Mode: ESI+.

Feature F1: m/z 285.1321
[77.969,21%]
[81.070,10%] "C6H9+"
[83.049,12%] "C5H7O+"
[83.085,5%] "C6H11+"
[85.065,3%]
[93.070,5%] "C7H9+"
[95.085,12%] "C7H11+"
[97.064,4%]
[97.101,6%] "C7H13+"
[99.080,6%] "C6H11O+"
[101.059,13%] "C5H9O2+"
[107.049,100%] "C7H7O+"
[107.085,5%] "C8H11+"
[109.101,12%] "C8H13+"
[113.096,4%]
[119.070,7%] "C5H11O3+"
[121.064,4%] "C8H9O+"
[121.101,5%] "C9H13+"
[123.116,5%] "C9H15+"
[125.095,4%] "C8H13O+"
[133.101,4%]
[135.116,7%] "C10H15+"
[147.116,5%] "C11H15+"
[149.132,5%] "C11H17+"
[151.111,8%] "C10H15O+"
[156.011,5%]
[159.080,6%] "C11H11O+"
[161.081,4%]
[172.047,5%]
[203.179,7%]
[221.189,6%]
[228.036,14%]
[241.116,9%]
[249.184,19%]
[267.122,86%] "C14H19O5+ (loss of H2O)"
[267.195,17%]
Interpretation: Best ion formula, uncertain: C14H21O6+. (p = 0.81). Eluted at 4.3 min.

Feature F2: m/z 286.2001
[77.931,3%]
[81.070,4%] "C6H9+"
[95.085,8%] "C7H11+"
[97.064,4%] "C6H9O+"
[107.085,5%] "C8H11+"
[109.064,4%] "C7H9O+"
[109.101,4%] "C8H13+"
[111.044,5%] "C6H7O2+"
[111.080,15%] "C7H11O+"
[113.059,3%] "C6H9O2+"
[119.085,5%] "C9H11+"
[121.101,5%] "C9H13+"
[123.080,18%] "C8H11O+"
[123.117,6%] "C9H15+"
[127.075,5%] "C7H11O2+"
[133.101,4%] "C10H13+"
[135.116,6%] "C10H15+"
[139.075,38%] "C8H11O2+"
[151.148,3%] "C11H19+"
[159.117,4%] "C12H15+"
[173.133,7%] "C13H17+"
[187.148,8%] "C14H19+ (loss of CH9NO4)"
[191.143,12%] "C13H19O+ (loss of C2H9NO3)"
[195.101,7%]
[195.137,54%] "C12H19O2+ (loss of C3H9NO2)"
[207.138,8%] "C13H19O2+ (loss of C2H9NO2)"
[209.153,6%] "C13H21O2+ (loss of C2H7NO2)"
[223.168,4%] "C14H23O2+ (loss of CH5NO2)"
[233.152,30%]
[241.143,26%] "C13H21O4+ (loss of C2H7N)"
[251.127,7%]
[251.163,25%] "C15H23O3+ (loss of H2O + NH3)"
[262.722,4%]
[269.137,5%]
[269.174,19%] "C15H25O4+ (loss of NH3)"
[286.200,100%] "C15H28NO4+ (precursor)"
Interpretation: Likely formula C15H24O4 ([M+NH4]+, ion C15H28NO4+). (p = 0.98). Eluted at 3.4 min.

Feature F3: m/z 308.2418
[81.070,15%] "C6H9+"
[83.086,4%]
[87.044,4%]
[97.065,9%] "C6H9O+"
[99.080,46%] "C6H11O+"
[101.096,5%] "C6H13O+"
[115.075,43%] "C6H11O2+"
[117.091,23%] "C6H13O2+"
[121.000,4%]
[157.122,100%] "C9H17O2+"
[159.065,4%] "C7H11O4+"
[169.989,4%]
[175.133,5%] "C9H19O3+"
[250.177,8%]
[291.216,58%] "C15H31O5+ (loss of NH3)"
Interpretation: Likely formula C15H30O5 ([M+NH4]+, ion C15H34NO5+). (p = 0.91). Eluted at 3.5 min.

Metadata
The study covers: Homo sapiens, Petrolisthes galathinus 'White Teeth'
Acquired on: Q Exactive
Preparation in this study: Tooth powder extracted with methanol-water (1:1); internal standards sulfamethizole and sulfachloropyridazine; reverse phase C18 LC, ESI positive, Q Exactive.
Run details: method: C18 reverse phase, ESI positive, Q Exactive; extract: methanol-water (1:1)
Dataset: phase2 1000 teeth
Keywords: Teeth, Stains
Accession: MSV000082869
